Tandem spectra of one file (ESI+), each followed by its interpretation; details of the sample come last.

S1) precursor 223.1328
147.117=999 [C11H15+ loss of C2H4O3]
105.070=218 [C8H9+]
119.085=155 [C9H11+]
109.065=139 [C7H9O+]
183.117=135
91.054=134 [C7H7+]
175.111=134 [C12H15O+ loss of CH4O2]
111.044=133 [C6H7O2+]
193.122=123 [C12H17O2+ loss of CH2O]
169.101=121 [C13H13+ loss of 3 H2O]
165.127=115 [C11H17O+ loss of C2H2O2]
81.070=115 [C6H9+]
67.054=109 [C5H7+]
95.085=85 [C7H11+]
197.132=84
133.101=75 [C10H13+ loss of C3H6O3]
131.085=75 [C10H11+ loss of C3H8O3]
197.096=73
Annotation?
The ion is C13H19O3+. (p = 1.00). Elutes at 543 s.

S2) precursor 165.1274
165.127=999 [C11H17O+ (precursor)]
147.117=516 [C11H15+ loss of H2O]
81.070=470 [C6H9+ loss of C5H8O]
119.085=422 [C9H11+ loss of C2H6O]
105.070=421 [C8H9+ loss of C3H8O]
91.054=316 [C7H7+ loss of C4H10O]
67.054=313 [C5H7+ loss of C6H10O]
121.101=294 [C9H13+ loss of C2H4O]
93.070=263 [C7H9+ loss of C4H8O]
79.054=240 [C6H7+ loss of C5H10O]
109.065=231 [C7H9O+ loss of C4H8]
95.085=214 [C7H11+ loss of C4H6O]
123.080=198 [C8H11O+ loss of C3H6]
107.085=193 [C8H11+ loss of C3H6O]
97.065=157 [C6H9O+ loss of C5H8]
95.049=153 [C6H7O+ loss of C5H10]
137.096=146 [C9H13O+ loss of C2H4]
109.101=117 [C8H13+ loss of C3H4O]
Annotation?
The ion is C11H17O+. May be an in-source fragment. (p = 1.00). Elutes at 516 s.

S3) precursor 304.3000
91.054=999 [C7H7+]
213.240=529
92.057=510
58.065=353 [C3H8N+]
212.237=266 [C14H30N+ loss of C7H8]
59.068=56
245.117=27
185.096=24
Which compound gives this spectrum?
[M]+ of C21H38N: Benzododecinium, CCCCCCCCCCCC[N+](C)(C)Cc1ccccc1, or an isomer much like it. (p = 0.98). Elutes at 522 s.
Possible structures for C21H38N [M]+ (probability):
Benzododecinium, CCCCCCCCCCCC[N+](C)(C)Cc1ccccc1: 98%
not listed: 2%

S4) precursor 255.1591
153.127=999 [C10H17O+]
205.122=508 [C13H17O2+ loss of CH6O2]
223.133=502 [C13H19O3+ loss of CH4O]
241.143=405 [C13H21O4+ loss of CH2]
177.127=377 [C12H17O+ loss of C2H6O3]
125.059=352 [C7H9O2+]
97.064=319 [C6H9O+]
195.117=232
81.070=226 [C6H9+]
135.117=214 [C10H15+]
159.117=197 [C12H15+ loss of C2H8O4]
93.070=195 [C7H9+]
113.059=188 [C6H9O2+]
95.085=164 [C7H11+]
83.049=158 [C5H7O+]
107.085=158 [C8H11+]
109.101=151 [C8H13+]
169.101=148 [C13H13+ loss of CH10O4]
Identity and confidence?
The ion is C14H23O4+. (p = 1.00). Elutes at 542 s.

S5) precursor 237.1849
137.096=999 [C9H13O+]
237.185=972 [C15H25O2+ (precursor)]
179.143=665 [C12H19O+ loss of C3H6O]
121.101=624 [C9H13+]
95.085=563 [C7H11+]
177.127=542 [C12H17O+ loss of C3H8O]
109.101=510 [C8H13+]
219.174=478 [C15H23O+ loss of H2O]
177.164=462 [C13H21+ loss of C2H4O2]
107.085=454 [C8H11+]
161.132=448 [C12H17+ loss of C3H8O2]
151.112=435 [C10H15O+ loss of C5H10O]
111.080=326 [C7H11O+]
69.070=306 [C5H9+]
159.117=281 [C12H15+ loss of C3H10O2]
135.117=273 [C10H15+]
175.148=264 [C13H19+ loss of C2H6O2]
81.070=249 [C6H9+]
Best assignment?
The ion is C15H25O2+. (p = 1.00). Elutes at 532 s.

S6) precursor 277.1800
277.180=999 [C17H25O3+ (precursor)]
203.106=717 [C13H15O2+ loss of C4H10O]
217.122=523 [C14H17O2+ loss of C3H8O]
95.049=459 [C6H7O+]
109.065=359 [C7H9O+]
157.101=344 [C12H13+]
119.085=320 [C9H11+]
245.117=300
171.117=278 [C13H15+]
161.096=270 [C11H13O+]
175.111=251 [C12H15O+]
217.086=239
259.169=235 [C17H23O2+ loss of H2O]
107.085=228 [C8H11+]
147.080=222 [C10H11O+]
143.085=219 [C11H11+]
105.070=217 [C8H9+]
185.096=215
What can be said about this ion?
The ion is C17H25O3+. (p = 1.00). Elutes at 540 s.

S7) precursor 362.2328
192.102=999 [C11H14NO2+]
210.112=671 [C11H16NO3+]
362.233=434 [C21H32NO4+ (precursor)]
174.091=362 [C11H12NO+]
153.091=186 [C9H13O2+]
299.164=160 [C19H23O3+ loss of C2H9NO]
330.173=127
107.085=124 [C8H11+]
129.070=118 [C10H9+]
345.170=109
95.085=109 [C7H11+]
91.054=102 [C7H7+]
302.177=100
344.222=98 [C21H30NO3+ loss of H2O]
181.086=95 [C10H13O3+]
175.075=88 [C11H11O2+]
105.070=80 [C8H9+]
330.140=79
What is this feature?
The ion is C21H32NO4+. (p = 1.00). Elutes at 526 s.

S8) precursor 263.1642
263.164=999 [C16H23O3+ (precursor)]
203.107=357 [C13H15O2+ loss of C3H8O]
235.169=243
161.096=234 [C11H13O+]
245.153=230 [C16H21O2+ loss of H2O]
133.101=218 [C10H13+]
157.101=210 [C12H13+]
189.091=210 [C12H13O2+ loss of C4H10O]
119.085=210 [C9H11+]
203.143=204 [C14H19O+ loss of C2H4O2]
231.101=177
105.070=176 [C8H9+]
175.112=175 [C12H15O+ loss of C4H8O2]
143.085=174 [C11H11+]
147.117=172 [C11H15+]
189.127=172 [C13H17O+ loss of C3H6O2]
121.101=168 [C9H13+]
107.085=166 [C8H11+]
What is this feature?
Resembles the [M+H]+ spectrum of Damsin (C=C1C(=O)OC2C1CCC(C)C1CCC(=O)C12C, m/z 249.1485); the precursor differs by +CH2. That gives C16H22O3 ([M+H]+). The scaffold is a hypothesis. Elutes at 526 s.

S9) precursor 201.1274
201.127=999 [C14H17O+ (precursor)]
186.104=407 [C13H14O+•]
145.101=346 [C11H13+ loss of C3H4O]
159.117=309 [C12H15+ loss of C2H2O]
173.096=288 [C12H13O+ loss of C2H4]
131.085=266 [C10H11+ loss of C4H6O]
81.070=218 [C6H9+]
173.132=209 [C13H17+ loss of CO]
95.085=204 [C7H11+]
159.080=183 [C11H11O+ loss of C3H6]
105.070=148 [C8H9+ loss of C6H8O]
155.085=147 [C12H11+ loss of C2H6O]
119.085=136 [C9H11+ loss of C5H6O]
117.070=132 [C9H9+ loss of C5H8O]
91.054=131 [C7H7+]
143.085=130 [C11H11+ loss of C3H6O]
145.065=115 [C10H9O+ loss of C4H8]
157.101=102 [C12H13+ loss of C2H4O]
What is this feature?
The ion is C14H17O+. (p = 1.00). Elutes at 539 s.

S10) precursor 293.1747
261.148=999 [C16H21O3+ loss of CH4O]
293.174=368 [C17H25O4+ (precursor)]
149.059=265 [C9H9O2+]
233.153=215 [C15H21O2+ loss of C2H4O2]
233.117=176 [C14H17O3+ loss of C3H8O]
163.075=156 [C10H11O2+]
173.096=142 [C12H13O+]
145.101=133 [C11H13+]
109.101=131 [C8H13+]
131.085=130 [C10H11+]
125.059=125 [C7H9O2+]
119.085=120 [C9H11+]
95.085=120 [C7H11+]
121.101=118 [C9H13+]
159.080=117 [C11H11O+]
215.143=113 [C15H19O+ loss of C2H6O3]
81.070=111 [C6H9+]
187.111=110 [C13H15O+]
Which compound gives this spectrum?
The ion is C17H25O4+. (p = 0.99). Elutes at 542 s.

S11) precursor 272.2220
240.196=999 [C14H26NO2+ loss of CH4O]
95.085=251 [C7H11+]
194.190=248 [C13H24N+ loss of C2H6O3]
177.164=224 [C13H21+ loss of C2H9NO3]
121.101=178 [C9H13+]
81.070=139 [C6H9+]
69.070=123 [C5H9+]
83.085=119 [C6H11+]
195.174=119 [C13H23O+ loss of C2H7NO2]
97.101=117 [C7H13+]
107.085=88 [C8H11+]
109.101=88 [C8H13+]
135.117=87 [C10H15+]
222.185=74 [C14H24NO+ loss of CH6O2]
187.148=68 [C14H19+ loss of CH11NO3]
93.070=65 [C7H9+]
67.054=63 [C5H7+]
212.201=61 [C13H26NO+ loss of C2H4O2]
Best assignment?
The ion is C15H30NO3+. (p = 1.00). Elutes at 544 s.

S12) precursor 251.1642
251.164=999 [C15H23O3+ (precursor)]
177.091=907 [C11H13O2+ loss of C4H10O]
191.106=585 [C12H15O2+ loss of C3H8O]
81.070=385 [C6H9+]
149.096=357 [C10H13O+]
95.085=342 [C7H11+]
107.085=333 [C8H11+]
131.085=333 [C10H11+]
145.101=333 [C11H13+]
121.101=328 [C9H13+]
135.080=324 [C9H11O+]
191.143=319 [C13H19O+ loss of C2H4O2]
93.070=316 [C7H9+]
219.138=290 [C14H19O2+ loss of CH4O]
233.154=276 [C15H21O2+ loss of H2O]
119.085=257 [C9H11+]
223.112=255
163.112=230 [C11H15O+ loss of C4H8O2]
What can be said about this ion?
The ion is C15H23O3+. (p = 1.00). Elutes at 523 s.

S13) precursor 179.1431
179.143=999 [C12H19O+ (precursor)]
95.085=515 [C7H11+ loss of C5H8O]
81.070=513 [C6H9+ loss of C6H10O]
161.132=370 [C12H17+ loss of H2O]
119.085=350 [C9H11+ loss of C3H8O]
67.054=287 [C5H7+]
137.096=286 [C9H13O+ loss of C3H6]
123.080=270 [C8H11O+ loss of C4H8]
105.070=262 [C8H9+ loss of C4H10O]
133.101=255 [C10H13+ loss of C2H6O]
121.101=250 [C9H13+ loss of C3H6O]
91.054=223 [C7H7+ loss of C5H12O]
93.070=195 [C7H9+ loss of C5H10O]
109.101=147 [C8H13+ loss of C4H6O]
79.054=120 [C6H7+]
107.085=112 [C8H11+ loss of C4H8O]
97.065=105 [C6H9O+ loss of C6H10]
109.065=103 [C7H9O+ loss of C5H10]
Which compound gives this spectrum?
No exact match. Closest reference: 12-Hydroxy lauric acid, O=C(O)CCCCCCCCCCCO ([M+H-2H2O]+ 181.1587), shifted by -2.0157 (-H2). Ion formula C12H19O+. Treat the relationship as a lead only. Elutes at 531 s.

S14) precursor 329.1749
329.174=999 [C20H25O4+ (precursor)]
269.153=365 [C18H21O2+ loss of C2H4O2]
269.117=289 [C17H17O3+ loss of C3H8O]
283.169=260 [C19H23O2+ loss of CH2O2]
311.163=258 [C20H23O3+ loss of H2O]
255.137=257 [C17H19O2+ loss of C3H6O2]
241.122=185 [C16H17O2+ loss of C4H8O2]
223.111=167 [C16H15O+]
195.116=164 [C15H15+]
237.127=160 [C17H17O+ loss of C3H8O3]
297.148=158 [C19H21O3+ loss of CH4O]
227.106=150 [C15H15O2+]
209.132=148 [C16H17+]
297.111=142
255.101=137 [C16H15O3+ loss of C4H10O]
251.142=133 [C18H19O+ loss of C2H6O3]
209.096=124 [C15H13O+]
251.106=120 [C17H15O2+ loss of C3H10O2]
What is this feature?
The ion is C20H25O4+. (p = 1.00). Elutes at 521 s.

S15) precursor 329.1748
329.174=999 [C20H25O4+ (precursor)]
269.153=395 [C18H21O2+ loss of C2H4O2]
269.117=289 [C17H17O3+ loss of C3H8O]
311.164=247 [C20H23O3+ loss of H2O]
255.138=215 [C17H19O2+ loss of C3H6O2]
283.169=204 [C19H23O2+ loss of CH2O2]
209.132=185 [C16H17+]
297.148=179 [C19H21O3+ loss of CH4O]
241.122=174 [C16H17O2+ loss of C4H8O2]
195.117=162 [C15H15+]
227.107=155 [C15H15O2+]
251.143=150 [C18H19O+ loss of C2H6O3]
237.127=147 [C17H17O+ loss of C3H8O3]
199.112=144 [C14H15O+]
227.143=137 [C16H19O+]
209.096=137 [C15H13O+]
223.148=136 [C17H19+]
223.112=132 [C16H15O+]
What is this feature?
The ion is C20H25O4+. (p = 1.00). Elutes at 543 s.

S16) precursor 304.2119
177.127=999 [C12H17O+]
209.153=921 [C13H21O2+ loss of C2H9NO3]
159.117=391 [C12H15+]
81.070=243 [C6H9+]
125.060=190 [C7H9O2+]
135.117=189 [C10H15+]
205.122=151 [C13H17O2+ loss of C2H13NO3]
255.159=151 [C14H23O4+ loss of CH7NO]
95.085=130 [C7H11+]
149.132=119 [C11H17+]
91.054=100 [C7H7+]
223.133=95 [C13H19O3+ loss of C2H11NO2]
179.143=81 [C12H19O+]
99.080=76 [C6H11O+]
67.054=73 [C5H7+]
133.101=70 [C10H13+]
237.148=68 [C14H21O3+ loss of CH9NO2]
93.070=68 [C7H9+]
What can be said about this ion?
The ion is C15H30NO5+. (p = 1.00). Elutes at 529 s.

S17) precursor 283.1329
265.122=999 [C18H17O2+ loss of H2O]
283.133=616 [C18H19O3+ (precursor)]
223.112=101 [C16H15O+ loss of C2H4O2]
223.148=77
195.117=64 [C15H15+ loss of C3H4O3]
209.132=50 [C16H17+ loss of C2H2O3]
241.122=47 [C16H17O2+ loss of C2H2O]
237.127=45 [C17H17O+ loss of CH2O2]
209.096=44 [C15H13O+ loss of C3H6O2]
95.085=42 [C7H11+]
81.070=40 [C6H9+]
181.101=39
191.106=38
223.133=35
145.101=34
107.085=34
227.106=34
255.138=33
Identity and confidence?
The ion is C18H19O3+. (p = 1.00). Elutes at 540 s.

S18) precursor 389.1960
389.195=999 [C22H29O6+ (precursor)]
329.174=326 [C20H25O4+ loss of C2H4O2]
357.169=313 [C21H25O5+ loss of CH4O]
297.148=244 [C19H21O3+ loss of C3H8O3]
311.164=232 [C20H23O3+ loss of C2H6O3]
255.138=205 [C17H19O2+]
371.185=202 [C22H27O5+ loss of H2O]
269.117=197 [C17H17O3+]
339.159=194 [C21H23O4+ loss of CH6O2]
269.153=190 [C18H21O2+]
329.138=183 [C19H21O5+ loss of C3H8O]
343.190=169 [C21H27O4+ loss of CH2O2]
371.222=166
315.159=158 [C19H23O4+ loss of C3H6O2]
283.169=155 [C19H23O2+]
283.133=145 [C18H19O3+]
237.127=141 [C17H17O+]
119.085=141 [C9H11+]
Which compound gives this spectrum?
The ion is C22H29O6+. (p = 0.99). Elutes at 543 s.

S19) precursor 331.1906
331.190=999 [C20H27O4+ (precursor)]
271.133=436 [C17H19O3+ loss of C3H8O]
313.180=314 [C20H25O3+ loss of H2O]
271.169=294 [C18H23O2+ loss of C2H4O2]
211.112=287 [C15H15O+]
257.117=245 [C16H17O3+ loss of C4H10O]
299.128=240
229.122=214 [C15H17O2+]
257.153=214 [C17H21O2+ loss of C3H6O2]
243.138=213 [C16H19O2+ loss of C4H8O2]
109.101=200 [C8H13+]
69.070=199 [C5H9+]
225.127=198 [C16H17O+]
183.117=197 [C14H15+]
239.106=197
285.185=187 [C19H25O2+ loss of CH2O2]
159.080=187 [C11H11O+]
253.122=186 [C17H17O2+ loss of C3H10O2]
Which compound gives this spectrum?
The ion is C20H27O4+. (p = 0.99). Elutes at 518 s.

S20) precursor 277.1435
149.023=999 [C8H5O3+]
277.143=854 [C16H21O4+ (precursor)]
217.122=637 [C14H17O2+ loss of C2H4O2]
217.086=420 [C13H13O3+ loss of C3H8O]
203.106=419 [C13H15O2+ loss of C3H6O2]
157.101=370 [C12H13+]
161.096=359 [C11H13O+]
133.101=330 [C10H13+]
150.067=322 [C9H10O2+•]
189.091=313 [C12H13O2+ loss of C4H8O2]
175.111=290 [C12H15O+]
245.117=286 [C15H17O3+ loss of CH4O]
119.085=285 [C9H11+]
171.117=281 [C13H15+]
135.044=252 [C8H7O2+]
189.127=240 [C13H17O+ loss of C3H4O3]
143.085=237 [C11H11+]
199.111=227 [C14H15O+ loss of C2H6O3]
Annotation?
The ion is C16H21O4+. (p = 1.00). Elutes at 524 s.

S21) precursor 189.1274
189.127=999 [C13H17O+ (precursor)]
133.101=572 [C10H13+ loss of C3H4O]
119.085=498 [C9H11+ loss of C4H6O]
105.070=494 [C8H9+ loss of C5H8O]
95.085=350 [C7H11+ loss of C6H6O]
147.117=338 [C11H15+ loss of C2H2O]
107.085=327 [C8H11+ loss of C5H6O]
91.054=271 [C7H7+ loss of C6H10O]
81.070=234 [C6H9+]
161.096=215 [C11H13O+ loss of C2H4]
93.070=206 [C7H9+ loss of C6H8O]
147.080=205 [C10H11O+ loss of C3H6]
143.085=180 [C11H11+ loss of C2H6O]
79.054=174 [C6H7+]
145.101=168 [C11H13+ loss of C2H4O]
121.101=168 [C9H13+ loss of C4H4O]
161.132=167 [C12H17+ loss of CO]
171.117=148 [C13H15+ loss of H2O]
What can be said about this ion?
The ion is C13H17O+. (p = 1.00). Elutes at 537 s.

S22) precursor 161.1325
161.132=999 [C12H17+ (precursor)]
119.085=787 [C9H11+ loss of C3H6]
105.070=768 [C8H9+ loss of C4H8]
133.101=509 [C10H13+ loss of C2H4]
91.054=420 [C7H7+ loss of C5H10]
81.070=225 [C6H9+ loss of C6H8]
93.070=191 [C7H9+ loss of C5H8]
79.054=172 [C6H7+ loss of C6H10]
67.054=129 [C5H7+ loss of C7H10]
55.054=81 [C4H7+]
117.070=80 [C9H9+ loss of C3H8]
95.085=77 [C7H11+ loss of C5H6]
131.085=68 [C10H11+ loss of C2H6]
69.070=66 [C5H9+ loss of C7H8]
133.065=59
146.073=51
143.085=48
107.085=43 [C8H11+ loss of C4H6]
Identity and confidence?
The ion is C12H17+. (p = 0.99). Elutes at 531 s.

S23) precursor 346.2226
265.143=999 [C15H21O4+ loss of C2H11NO2]
237.148=522 [C14H21O3+]
209.154=101 [C13H21O2+]
247.133=92 [C15H19O3+ loss of C2H13NO3]
219.138=85 [C14H19O2+]
111.044=81 [C6H7O2+]
297.170=49 [C16H25O5+ loss of CH7NO]
229.122=42 [C15H17O2+]
201.127=39
181.122=38
137.096=30
119.085=23
279.159=23
121.101=22
159.117=22
173.132=22
95.085=21
Identity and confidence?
The ion is C17H32NO6+. (p = 1.00). Elutes at 519 s.

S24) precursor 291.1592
291.159=999 [C17H23O4+ (precursor)]
231.138=682 [C15H19O2+ loss of C2H4O2]
231.101=434 [C14H15O3+ loss of C3H8O]
157.101=294 [C12H13+]
171.117=269 [C13H15+]
213.127=269 [C15H17O+ loss of C2H6O3]
259.133=253 [C16H19O3+ loss of CH4O]
217.122=252 [C14H17O2+ loss of C3H6O2]
175.075=250 [C11H11O2+]
273.148=242 [C17H21O3+ loss of H2O]
171.080=225 [C12H11O+]
189.127=222 [C13H17O+]
203.107=216 [C13H15O2+ loss of C4H8O2]
207.101=216 [C12H15O3+ loss of C5H8O]
143.085=210 [C11H11+]
119.085=203 [C9H11+]
185.132=200 [C14H17+]
189.091=187 [C12H13O2+]
Annotation?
The ion is C17H23O4+. (p = 1.00). Elutes at 521 s.

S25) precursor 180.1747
180.174=999 [C12H22N+ (precursor)]
81.070=141 [C6H9+ loss of C6H13N]
55.054=124 [C4H7+]
95.085=106 [C7H11+ loss of C5H11N]
107.085=103 [C8H11+ loss of C4H11N]
96.080=99 [C6H10N+ loss of C6H12]
93.070=94 [C7H9+ loss of C5H13N]
79.054=77 [C6H7+]
84.080=65 [C5H10N+ loss of C7H12]
121.101=64 [C9H13+ loss of C3H9N]
67.054=63 [C5H7+]
69.070=61 [C5H9+]
110.096=58 [C7H12N+ loss of C5H10]
163.148=56 [C12H19+ loss of NH3]
124.112=52 [C8H14N+ loss of C4H8]
82.065=44 [C5H8N+ loss of C7H14]
98.096=41 [C6H12N+ loss of C6H10]
83.085=39 [C6H11+ loss of C6H11N]
What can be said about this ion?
The ion is C12H22N+. May be an in-source fragment. (p = 1.00). Elutes at 515 s.

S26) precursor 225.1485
207.138=999 [C13H19O2+ loss of H2O]
123.080=278 [C8H11O+]
161.132=235 [C12H17+ loss of CH2O2 + H2O]
97.065=201 [C6H9O+]
95.085=169 [C7H11+]
81.070=145 [C6H9+]
119.085=131 [C9H11+]
105.070=107 [C8H9+]
225.148=103 [C13H21O3+ (precursor)]
189.127=94 [C13H17O+ loss of 2 H2O]
147.117=91 [C11H15+ loss of C2H6O3]
179.143=89 [C12H19O+ loss of CH2O2]
109.065=84 [C7H9O+]
93.070=79 [C7H9+]
133.101=78 [C10H13+ loss of C3H8O3]
69.070=61 [C5H9+]
67.054=59 [C5H7+]
91.054=59 [C7H7+]
Best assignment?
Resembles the [M+H-2H2O]+ spectrum of FA 18:2;O3 (m/z 293.2111); the precursor differs by -C5H8. Ion formula C13H21O3+. The formula is firmer than the structure. Elutes at 530 s.

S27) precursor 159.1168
159.117=999 [C12H15+ (precursor)]
131.085=532 [C10H11+ loss of C2H4]
91.054=267 [C7H7+ loss of C5H8]
117.070=253 [C9H9+ loss of C3H6]
144.093=211 [C11H12+•]
129.070=193 [C10H9+ loss of C2H6]
105.070=152 [C8H9+ loss of C4H6]
116.062=97 [C9H8+•]
144.057=82
115.054=81 [C9H7+ loss of C3H8]
119.085=75 [C9H11+ loss of C3H4]
103.054=72 [C8H7+ loss of C4H8]
130.078=59 [C10H10+•]
131.049=52
141.070=41
157.101=33
67.054=32 [C5H7+ loss of C7H8]
79.054=32 [C6H7+ loss of C6H8]
Which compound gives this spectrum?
The ion is C12H15+. (p = 1.00). Elutes at 533 s.

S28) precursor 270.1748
158.049=999
270.175=752 [C12H24N5S+ (precursor)]
214.112=473 [C8H16N5S+ loss of C4H8]
Which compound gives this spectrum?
Ion C12H24N5S+, likely [M+H]+ of C12H23N5S; structure open. Likely class: Triazines. (p = 1.00). Elutes at 536 s.
Possible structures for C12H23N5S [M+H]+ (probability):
CSc1nc(NC(C)(C)C)nc(NC(C)(C)C)n1: 48%
not listed: 52%

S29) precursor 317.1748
317.173=999 [C19H25O4+ (precursor)]
257.153=439 [C17H21O2+ loss of C2H4O2]
257.116=266 [C16H17O3+ loss of C3H8O]
243.137=256 [C16H19O2+ loss of C3H6O2]
285.148=228 [C18H21O3+ loss of CH4O]
299.163=219 [C19H23O3+ loss of H2O]
197.132=213 [C15H17+]
229.121=204 [C15H17O2+ loss of C4H8O2]
271.168=202 [C18H23O2+ loss of CH2O2]
211.111=190 [C15H15O+]
197.095=183 [C14H13O+]
183.116=171 [C14H15+]
243.101=169 [C15H15O3+ loss of C4H10O]
239.142=161 [C17H19O+ loss of C2H6O3]
285.111=161
225.127=160 [C16H17O+ loss of C3H8O3]
187.111=154 [C13H15O+]
215.106=151 [C14H15O2+]
What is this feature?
The ion is C19H25O4+. (p = 1.00). Elutes at 544 s.

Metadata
Mass spectrometer: Orbitrap Fusion Lumos
Method: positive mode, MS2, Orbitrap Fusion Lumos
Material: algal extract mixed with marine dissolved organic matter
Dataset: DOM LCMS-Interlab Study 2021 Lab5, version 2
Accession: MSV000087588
